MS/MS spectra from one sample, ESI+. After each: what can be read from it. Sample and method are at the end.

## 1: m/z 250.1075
121.0286|1.000 [C7H5O2+]
130.0866|0.620 [C6H12NO2+]
84.0809|0.168 [C5H10N+]
122.0319|0.081
131.0899|0.047
250.1073|0.043 [precursor]
59.0496|0.035
150.1279|0.025
Call: Likely formula C13H15NO4 ([M+H]+, ion C13H16NO4+). (p = 0.98). Elutes at 2.9 min.
Ranked candidates for C13H15NO4 [M+H]+: 12% 1-(4-hydroxybenzoyl)piperidine-2-carboxylic acid, O=C(O)C1CCCCN1C(=O)c1ccc(O)cc1; 5% 1-(4-hydroxybenzoyl)-2-methylpyrrolidine-2-carboxylic acid, CC1(C(=O)O)CCCN1C(=O)c1ccc(O)cc1; 83% none of these

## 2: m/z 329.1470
329.1471|1.000 [precursor]
132.0423|0.153 [C6H7NNaO+]
184.0427|0.116
191.0553|0.080 [C8H10NNaO3+•]
204.0630|0.052 [C9H11NNaO3+]
72.0811|0.041 [C4H10N+]
243.0648|0.037
91.8881|0.037
99.0804|0.033 [C6H11O+]
137.0600|0.032 [C8H9O2+]
266.1405|0.031
101.0599|0.031 [C5H9O2+]
105.0702|0.029 [C8H9+]
242.9096|0.029
Call: Likely formula C16H22N2O4 ([M+Na]+, ion C16H22N2NaO4+). Class: Carboxylic acids and derivatives. (p = 0.91). Elutes at 2.9 min.
Ranked candidates for C16H22N2O4 [M+Na]+: 41% inproquone, CCCOC1=C(N2CC2)C(=O)C(OCCC)=C(N2CC2)C1=O; 9% Diatretol, COC1(CC(C)C)NC(=O)C(O)(Cc2ccccc2)NC1=O; 50% none of these

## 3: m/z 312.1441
124.0760|1.000 [C7H10NO+]
147.0443|0.716 [C9H7O2+]
149.0599|0.435 [C9H9O2+]
295.0966|0.431
166.0865|0.316 [C9H12NO2+]
277.0857|0.306
312.1443|0.192 [precursor]
138.0917|0.189 [C8H12NO+]
294.1336|0.180 [C15H20NO5+]
168.1021|0.179 [C9H14NO2+]
253.0860|0.163
234.1124|0.127 [C13H16NO3+]
276.1229|0.083 [C15H18NO4+]
126.0917|0.079 [C7H12NO+]
Call: Likely formula C15H21NO6 ([M+H]+, ion C15H22NO6+). (p = 0.72). Elutes at 3.0 min.

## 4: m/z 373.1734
373.1735|1.000 [precursor]
204.0634|0.471 [C9H11NNaO3+]
232.0946|0.166 [C11H15NNaO3+]
206.0427|0.145 [C8H9NNaO4+]
205.0671|0.060
146.0579|0.054 [C7H9NNaO+]
331.0919|0.043
327.1315|0.042 [C16H20N2NaO4+]
137.0600|0.030 [C8H9O2+]
91.8891|0.021
81.0337|0.021 [C5H5O+]
83.0856|0.020 [C6H11+]
126.0919|0.020 [C7H12NO+]
109.1014|0.019 [C8H13+]
Call: Composition C18H26N2NaO5+; not identified further. This ion alone may not settle the call. (p = 0.90). Elutes at 3.2 min.

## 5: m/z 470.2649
345.1811|1.000 [C19H25N2O4+]
470.2648|0.422 [precursor]
126.0916|0.228 [C7H12NO+]
166.0865|0.214 [C9H12NO2+]
83.0857|0.196 [C6H11+]
346.1848|0.187
180.1023|0.171 [C10H14NO2+]
55.0548|0.146 [C4H7+]
301.1548|0.080 [C17H21N2O3+]
303.1709|0.075 [C17H23N2O3+]
124.0759|0.062 [C7H10NO+]
344.1722|0.059
285.1598|0.056 [C17H21N2O2+]
178.0865|0.052 [C10H12NO2+]
Call: Composition C26H36N3O5+; not identified further. Possibly formed in the source. (p = 0.91). Elutes at 3.3 min.

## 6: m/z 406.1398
135.0443|1.000 [C8H7O2+]
278.0810|0.345 [C17H12NO3+]
284.1027|0.260 [C15H14N3O3+]
279.0879|0.201
266.0817|0.173 [C16H12NO3+]
406.1404|0.151 [precursor]
136.0479|0.084
249.0787|0.080
280.0957|0.064
137.0600|0.063 [C8H9O2+]
343.7529|0.062
126.0918|0.061 [C7H12NO+]
222.2185|0.051
89.0397|0.049 [C7H5+]
Call: Likely formula C22H19N3O5 ([M+H]+, ion C22H20N3O5+). Class: Indoles and derivatives. (p = 0.97). Elutes at 3.4 min.
Ranked candidates for C22H19N3O5 [M+H]+: 6% CN1CC(=O)N2C(Cc3c([nH]c4cc(O)ccc34)C2c2ccc3c(c2)OCO3)C1=O; 4% CN1CC(=O)N2C(Cc3c([nH]c4cccc(O)c34)C2c2ccc3c(c2)OCO3)C1=O; 90% none of these

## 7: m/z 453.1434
207.0920|1.000 [C14H11N2+]
235.0978|0.302 [C14H11N4+]
190.0655|0.146 [C14H8N+]
208.0954|0.138
180.0811|0.119 [C13H10N+]
110.0714|0.115 [C5H8N3+]
219.0533|0.064 [C8H12ClN2O3+]
206.0839|0.062
91.8888|0.054
178.0777|0.041
406.3076|0.029
191.0691|0.026
70.0655|0.026
236.1022|0.024
Call: Composition C22H22ClN6O3+; not identified further. (p = 0.93). Elutes at 3.5 min.

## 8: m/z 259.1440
259.1443|1.000 [precursor]
231.1491|0.480 [C14H19N2O+]
113.0600|0.156 [C6H9O2+]
241.1433|0.113
122.0602|0.112 [C7H8NO+]
189.1031|0.094 [C11H13N2O+]
81.0701|0.090 [C6H9+]
111.0806|0.087 [C7H11O+]
95.0853|0.081 [C7H11+]
205.1233|0.079 [C13H17O2+]
147.1173|0.071 [C11H15+]
175.8559|0.065
92.9580|0.064
149.0966|0.064 [C10H13O+]
Call: Best ion formula, uncertain: C15H19N2O2+. (p = 0.61). Elutes at 3.5 min.

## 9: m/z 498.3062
481.2787|1.000 [C26H41O8+]
99.0441|0.954 [C5H7O2+]
463.2696|0.562 [C26H39O7+]
71.0495|0.315 [C4H7O+]
139.0757|0.254 [C8H11O2+]
482.2827|0.245
427.2484|0.242 [C26H35O5+]
409.2372|0.222 [C26H33O4+]
464.2719|0.214
367.1902|0.211 [C23H27O4+]
133.1014|0.171 [C10H13+]
159.1169|0.168 [C12H15+]
171.1170|0.158 [C13H15+]
227.1433|0.150 [C16H19O+]
Call: Likely formula C26H40O8 ([M+NH4]+, ion C26H44NO8+). (p = 0.85). Elutes at 3.6 min.

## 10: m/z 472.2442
472.2444|1.000 [precursor]
287.1391|0.712 [C16H19N2O3+]
347.1603|0.651 [C18H23N2O5+]
329.1493|0.289 [C18H21N2O4+]
126.0916|0.243 [C7H12NO+]
180.1021|0.228 [C10H14NO2+]
269.1285|0.186 [C16H17N2O2+]
330.1337|0.170 [C18H20NO5+]
288.1430|0.160
346.1491|0.155
83.0857|0.141 [C6H11+]
55.0548|0.137 [C4H7+]
412.2232|0.136 [C23H30N3O4+]
348.1640|0.106
Call: Likely formula C25H33N3O6 ([M+H]+, ion C25H34N3O6+). Class: Tetrapyrroles and derivatives. (p = 0.92). Elutes at 3.6 min.

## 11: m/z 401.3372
401.3374|1.000 [precursor]
72.0810|0.755 [C4H10N+]
246.1101|0.333
366.3005|0.252 [C22H40NO3+]
383.3267|0.252 [C22H43N2O3+]
348.2899|0.164 [C22H38NO2+]
207.0920|0.137
95.0856|0.128 [C7H11+]
109.1013|0.113 [C8H13+]
70.0655|0.108 [C4H8N+]
73.0651|0.102 [C4H9O+]
365.3162|0.094 [C22H41N2O2+]
81.0701|0.092 [C6H9+]
367.3040|0.082
Call: Likely formula C22H44N2O4 ([M+H]+, ion C22H45N2O4+). (p = 0.93). Elutes at 3.6 min.

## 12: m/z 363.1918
166.0864|1.000 [C9H12NO2+]
299.1390|0.988 [C17H19N2O3+]
257.1284|0.763 [C15H17N2O2+]
148.0759|0.679 [C9H10NO+]
273.1596|0.411 [C16H21N2O2+]
300.1423|0.220
291.1703|0.196 [C16H23N2O3+]
231.1493|0.164 [C14H19N2O+]
229.1338|0.151 [C14H17N2O+]
258.1318|0.146
317.1496|0.117 [C17H21N2O4+]
138.0916|0.116 [C8H12NO+]
319.1655|0.111 [C17H23N2O4+]
194.0816|0.111 [C10H12NO3+]
Call: Likely formula C19H26N2O5 ([M+H]+, ion C19H27N2O5+). (p = 0.87). Elutes at 3.6 min.
